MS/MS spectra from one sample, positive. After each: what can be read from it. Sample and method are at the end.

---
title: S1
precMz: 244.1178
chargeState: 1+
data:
  124.076: 117  # C7H10NO+
  152.071: 60  # C8H10NO2+
  156.102: 77  # C8H14NO2+
  184.097: 508  # C9H14NO3+
  212.092: 1000  # C10H14NO4+
ID: The ion is C11H18NO5+. Class: Carboxylic acids and derivatives. Retention time: 4.7 min.

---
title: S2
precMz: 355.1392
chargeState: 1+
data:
  145.101: 441
  161.096: 569  # C11H13O+
  171.117: 491  # C13H15+
  173.096: 479  # C12H13O+
  177.091: 483  # C11H13O2+
  189.091: 565  # C12H13O2+
  203.107: 933  # C13H15O2+
  217.086: 534  # C13H13O3+
  217.121: 445
  231.102: 692  # C14H15O3+
  245.117: 990  # C15H17O3+
  249.110: 553
  259.096: 608  # C15H15O4+
  273.112: 688  # C16H17O4+
  273.148: 428
  277.107: 686  # C15H17O5+
  291.123: 1000  # C16H19O5+
  309.134: 609  # C16H21O6+
  319.118: 729  # C17H19O6+
  319.155: 526
  337.125: 881
  355.140: 959  # C17H23O8+ (precursor)
ID: C17H23O8+; most likely C17H22O8 as [M+H]+. No structure assigned. Retention time: 4.8 min.

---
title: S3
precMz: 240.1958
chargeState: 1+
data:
  86.060: 127  # C4H8NO+
  87.044: 275  # C4H7O2+
  98.060: 62  # C5H8NO+
  102.055: 27
  104.071: 1000  # C4H10NO2+
  116.071: 93  # C5H10NO2+
  170.118: 102  # C9H16NO2+
  172.133: 509  # C9H18NO2+
  180.101: 21
  240.196: 788  # C14H26NO2+ (precursor)
ID: C14H26NO2+; most likely C14H25NO2 as [M+H]+. No structure assigned. Retention time: 4.9 min.
Structure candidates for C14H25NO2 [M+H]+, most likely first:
CC(C)=CCN(CC=C(C)C)CCCC(=O)O (in silico): 11%
none of these: 89%

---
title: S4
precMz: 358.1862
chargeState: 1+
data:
  79.054: 21
  82.029: 41  # C4H4NO+
  86.097: 55  # C5H12N+
  89.060: 42  # C4H9O2+
  91.054: 30
  93.070: 415  # C7H9+
  95.049: 21
  100.039: 496  # C4H6NO2+
  121.101: 851  # C9H13+
  132.065: 172  # C5H10NO3+
  146.045: 401  # C5H8NO4+
  149.096: 34
  160.061: 34
  161.045: 25
  178.071: 1000  # C6H12NO5+
  199.180: 26
  323.113: 20
  358.191: 78
ID: The ion is C17H28NO7+. Retention time: 4.9 min.

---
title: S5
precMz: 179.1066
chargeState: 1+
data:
  79.054: 26  # C6H7+
  81.070: 30  # C6H9+
  91.054: 78  # C7H7+
  93.070: 104  # C7H9+
  95.049: 40  # C6H7O+
  105.070: 151  # C8H9+
  107.085: 203  # C8H11+
  109.065: 40  # C7H9O+
  109.101: 31  # C8H13+
  119.049: 35  # C8H7O+
  119.086: 103  # C9H11+
  121.065: 57  # C8H9O+
  133.065: 45  # C9H9O+
  133.101: 459  # C10H13+
  135.117: 30  # C10H15+
  136.046: 36
  137.060: 40  # C8H9O2+
  137.096: 39  # C9H13O+
  151.075: 36  # C9H11O2+
  151.112: 61  # C10H15O+
  161.096: 268  # C11H13O+
  179.107: 1000  # C11H15O2+ (precursor)
ID: The ion is C11H15O2+. Retention time: 4.9 min.

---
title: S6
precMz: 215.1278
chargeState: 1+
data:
  83.086: 40
  93.070: 38
  95.086: 109  # C7H11+
  97.065: 172  # C6H9O+
  111.080: 149  # C7H11O+
  113.096: 306  # C7H13O+
  133.101: 37
  137.096: 53  # C9H13O+
  139.075: 133  # C8H11O2+
  155.107: 1000  # C9H15O2+
  157.086: 83
  161.096: 78  # C11H13O+
  169.104: 33
  179.107: 28
  197.117: 27
ID: The ion is C11H19O4+. Class: Keto acids and derivatives. Retention time: 4.9 min.

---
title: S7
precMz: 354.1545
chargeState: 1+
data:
  95.086: 419  # C7H11+
  126.055: 202  # C6H8NO2+
  145.101: 449
  157.101: 256
  159.117: 187  # C12H15+
  185.096: 426  # C13H13O+
  191.107: 209  # C12H15O2+
  202.122: 184
  203.107: 305  # C13H15O2+
  220.133: 503  # C13H18NO2+
  231.102: 668  # C14H15O3+
  248.128: 494  # C14H18NO3+
  249.112: 307  # C14H17O4+
  262.144: 1000  # C15H20NO3+
  266.138: 376  # C14H20NO4+
  276.124: 172
  290.141: 201
  294.134: 268  # C15H20NO5+
  308.149: 957  # C16H22NO5+
  322.129: 194  # C16H20NO6+
  336.146: 288
  354.155: 288  # C17H24NO7+ (precursor)
ID: The ion is C17H24NO7+. Retention time: 4.9 min.

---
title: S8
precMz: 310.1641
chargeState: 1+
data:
  190.123: 215  # C12H16NO+
  218.118: 429  # C13H16NO2+
  220.097: 21
  246.112: 1000  # C14H16NO3+
  250.106: 27
  264.123: 41  # C14H18NO4+
  278.105: 25
  278.138: 637  # C15H20NO4+
  292.118: 39
  292.154: 23
  310.164: 631  # C16H24NO5+ (precursor)
ID: The ion is C16H24NO5+. Retention time: 5.0 min.

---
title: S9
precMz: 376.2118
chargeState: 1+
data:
  86.097: 13  # C5H12N+
  88.039: 11  # C3H6NO2+
  93.070: 18  # C7H9+
  107.085: 32  # C8H11+
  109.065: 14  # C7H9O+
  120.081: 12  # C8H10N+
  125.096: 14  # C8H13O+
  130.086: 26  # C6H12NO2+
  153.091: 27  # C9H13O2+
  164.074: 15
  185.165: 11
  206.118: 156  # C12H16NO2+
  281.102: 11
  298.180: 12  # C19H24NO2+
  313.126: 14
  316.191: 20  # C19H26NO3+
  332.222: 50  # C20H30NO3+
  340.189: 12
  341.124: 10
  358.130: 10
  358.203: 94  # C21H28NO4+
  376.212: 1000  # C21H30NO5+ (precursor)
ID: The ion is C21H30NO5+. Retention time: 5.0 min.

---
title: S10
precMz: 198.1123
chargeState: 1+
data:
  124.076: 1000  # C7H10NO+
  138.091: 198  # C8H12NO+
  166.086: 128  # C9H12NO2+
  198.112: 395  # C10H16NO3+ (precursor)
ID: C10H16NO3+; most likely C10H15NO3 as [M+H]+. No structure assigned. Retention time: 5.0 min.

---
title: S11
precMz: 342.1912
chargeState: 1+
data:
  75.044: 121  # C3H7O2+
  79.055: 21  # C6H7+
  81.070: 29  # C6H9+
  84.045: 308  # C4H6NO+
  91.054: 55  # C7H7+
  93.070: 710  # C7H9+
  95.049: 31  # C6H7O+
  111.081: 94  # C7H11O+
  116.071: 394
  121.101: 401  # C9H13+
  139.112: 21  # C9H15O+
  144.066: 669
  149.096: 40  # C10H13O+
  158.081: 148  # C7H12NO3+
  159.065: 128
  176.092: 1000  # C7H14NO4+
  342.191: 165  # C17H28NO6+ (precursor)
ID: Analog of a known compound (CC(=CCNC(CCC(=O)O)C(=O)O)CCC=C(C)C(=O)O); mass difference +28.0313, +C2H4. That gives C17H27NO6 ([M+H]+). The link is tentative. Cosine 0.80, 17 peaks. Retention time: 5.0 min.

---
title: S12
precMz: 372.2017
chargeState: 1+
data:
  80.050: 70  # C5H6N+
  88.039: 117  # C3H6NO2+
  108.081: 83  # C7H10N+
  140.071: 65  # C7H10NO2+
  166.086: 76  # C9H12NO2+
  174.128: 113  # C12H16N+
  175.112: 70  # C12H15O+
  184.061: 78  # C8H10NO4+
  202.123: 690  # C13H16NO+
  206.118: 247  # C12H16NO2+
  228.123: 133  # C11H18NO4+
  230.118: 156
  234.149: 186  # C14H20NO2+
  262.144: 845  # C15H20NO3+
  291.123: 62  # C16H19O5+
  294.170: 624  # C16H24NO4+
  309.132: 76  # C16H21O6+
  322.165: 254  # C17H24NO5+
  337.128: 114
  354.192: 1000  # C18H28NO6+
  355.137: 67
  372.206: 432
ID: Best ion formula, uncertain: C18H30NO7+. Retention time: 5.0 min.

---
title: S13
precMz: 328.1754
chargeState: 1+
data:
  94.065: 84  # C6H8N+
  109.101: 106  # C8H13+
  135.081: 66  # C9H11O+
  145.101: 103
  159.081: 116  # C11H11O+
  173.096: 222  # C12H13O+
  176.107: 77  # C11H14NO+
  190.123: 269  # C12H16NO+
  191.107: 77  # C12H15O2+
  201.091: 175  # C13H13O2+
  208.097: 90  # C11H14NO3+
  218.118: 303  # C13H16NO2+
  222.149: 114  # C13H20NO2+
  233.117: 66  # C14H17O3+
  236.128: 463  # C13H18NO3+
  250.144: 1000  # C14H20NO3+
  264.123: 85  # C14H18NO4+
  268.154: 153  # C14H22NO4+
  278.139: 83  # C15H20NO4+
  282.170: 323  # C15H24NO4+
  296.149: 223  # C15H22NO5+
  328.176: 423  # C16H26NO6+ (precursor)
ID: C16H26NO6+; most likely C16H25NO6 as [M+H]+. No structure assigned. Retention time: 5.0 min.

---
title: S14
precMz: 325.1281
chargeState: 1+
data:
  119.086: 315  # C9H11+
  159.081: 308  # C11H11O+
  159.117: 329  # C12H15+
  173.096: 439  # C12H13O+
  177.091: 344  # C11H13O2+
  187.111: 326  # C13H15O+
  191.107: 400  # C12H15O2+
  201.091: 373  # C13H13O2+
  203.107: 305  # C13H15O2+
  205.086: 291  # C12H13O3+
  215.107: 335  # C14H15O2+
  219.101: 403
  233.117: 534  # C14H17O3+
  247.096: 451  # C14H15O4+
  261.113: 792  # C15H17O4+
  261.149: 341
  265.105: 320
  279.123: 477  # C15H19O5+
  289.107: 409  # C16H17O5+
  289.144: 332
  307.118: 537  # C16H19O6+
  325.127: 1000  # C16H21O7+ (precursor)
ID: C16H21O7+; most likely C16H20O7 as [M+H]+. No structure assigned. Retention time: 5.1 min.

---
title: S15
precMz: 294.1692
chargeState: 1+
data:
  80.050: 569  # C5H6N+
  94.065: 123  # C6H8N+
  95.086: 539  # C7H11+
  119.086: 131  # C9H11+
  140.071: 167  # C7H10NO2+
  145.101: 183
  146.097: 107  # C10H12N+
  155.107: 71  # C9H15O2+
  157.102: 72
  166.087: 182  # C9H12NO2+
  173.096: 114  # C12H13O+
  174.128: 131  # C12H16N+
  177.091: 123  # C11H13O2+
  191.107: 89  # C12H15O2+
  192.102: 63  # C11H14NO2+
  202.123: 340  # C13H16NO+
  205.123: 205  # C13H17O2+
  206.118: 95  # C12H16NO2+
  230.118: 120  # C14H16NO2+
  234.149: 280  # C14H20NO2+
  262.144: 230  # C15H20NO3+
  294.170: 1000  # C16H24NO4+ (precursor)
ID: The ion is C16H24NO4+. Retention time: 5.1 min.

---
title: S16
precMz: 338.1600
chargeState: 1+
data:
  88.039: 1000  # C3H6NO2+
  93.070: 51  # C7H9+
  95.085: 51  # C7H11+
  111.081: 46  # C7H11O+
  145.101: 46
  159.081: 29
  173.096: 196  # C12H13O+
  177.092: 34
  191.107: 23
  200.107: 48  # C13H14NO+
  201.091: 132  # C13H13O2+
  218.117: 30
  233.118: 60  # C14H17O3+
  260.129: 37
  278.139: 47  # C15H20NO4+
  306.097: 74
  306.133: 24
  320.150: 50  # C17H22NO5+
  338.158: 321  # C17H24NO6+ (precursor)
ID: The ion is C17H24NO6+. Retention time: 5.1 min.

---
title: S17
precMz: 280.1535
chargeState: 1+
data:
  95.086: 161  # C7H11+
  105.070: 116  # C8H9+
  119.085: 91  # C9H11+
  133.101: 804  # C10H13+
  145.101: 53
  147.117: 359  # C11H15+
  152.071: 103  # C8H10NO2+
  157.102: 114
  159.117: 62  # C12H15+
  174.128: 312  # C12H16N+
  175.112: 445  # C12H15O+
  185.096: 75  # C13H13O+
  202.122: 73  # C13H16NO+
  206.117: 73  # C12H16NO2+
  207.138: 614  # C13H19O2+
  220.134: 66  # C13H18NO2+
  234.149: 283  # C14H20NO2+
  248.091: 85
  248.129: 56  # C14H18NO3+
  262.108: 76
  262.145: 58
  280.155: 1000  # C15H22NO4+ (precursor)
ID: The ion is C15H22NO4+. Retention time: 5.1 min.

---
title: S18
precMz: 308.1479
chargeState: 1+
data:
  88.039: 249  # C3H6NO2+
  95.086: 42  # C7H11+
  119.086: 44  # C9H11+
  121.065: 42  # C8H9O+
  133.065: 146  # C9H9O+
  157.101: 133
  161.096: 548  # C11H13O+
  184.112: 41  # C13H14N+
  185.096: 40  # C13H13O+
  189.091: 174  # C12H13O2+
  202.123: 176  # C13H16NO+
  203.107: 45  # C13H15O2+
  220.098: 42  # C12H14NO3+
  221.118: 148  # C13H17O3+
  230.118: 229  # C14H16NO2+
  248.128: 244  # C14H18NO3+
  262.144: 199  # C15H20NO3+
  276.123: 166  # C15H18NO4+
  290.104: 49
  290.140: 113  # C16H20NO4+
  290.180: 58
  308.149: 1000  # C16H22NO5+ (precursor)
ID: The ion is C16H22NO5+. Retention time: 5.2 min.

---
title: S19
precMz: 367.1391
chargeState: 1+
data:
  157.101: 383
  173.096: 368  # C12H13O+
  201.091: 335  # C13H13O2+
  215.107: 438  # C14H15O2+
  229.122: 458  # C15H17O2+
  243.101: 399  # C15H15O3+
  243.138: 331  # C16H19O2+
  257.117: 401  # C16H17O3+
  257.154: 337
  261.109: 333
  275.129: 430  # C16H19O4+
  285.148: 370
  289.108: 566  # C16H17O5+
  303.124: 706  # C17H19O5+
  303.159: 529
  307.118: 359  # C16H19O6+
  321.133: 479  # C17H21O6+
  321.171: 342
  331.155: 498
  349.129: 687  # C18H21O7+
  349.167: 487
  367.138: 1000  # C18H23O8+ (precursor)
ID: The ion is C18H23O8+. Retention time: 5.2 min.

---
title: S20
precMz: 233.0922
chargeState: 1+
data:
  75.044: 11
  87.044: 134  # C4H7O2+
  105.070: 9
  109.065: 9
  119.086: 11
  131.086: 16
  143.086: 9
  145.065: 10
  145.101: 17
  147.055: 404  # C8H7N2O+
  159.080: 9
  159.117: 21
  161.071: 58  # C9H9N2O+
  173.097: 25
  173.133: 11
  187.076: 9
  187.112: 21
  188.107: 13
  201.067: 42
  215.082: 11
  215.108: 11
  233.093: 1000  # C12H13N2O3+ (precursor)
ID: C12H13N2O3+; most likely C12H12N2O3 as [M+H]+. No structure assigned. Retention time: 5.3 min.
Structure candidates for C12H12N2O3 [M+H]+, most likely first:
methyl 3-(4-oxoquinazolin-3-yl)propanoate, COC(=O)CCn1cnc2ccccc2c1=O: 23%
none of these: 77%

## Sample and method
Source given for the study: environmental samples
Acquired on: Q Exactive
Sample metadata: extract: PPL solid-phase extraction, methanol elution; material: seawater dissolved organic matter; method: C18 reverse phase, positive ESI, Q Exactive; latitude and longitude as deposited: 34.85 N, 121.55 W
Title: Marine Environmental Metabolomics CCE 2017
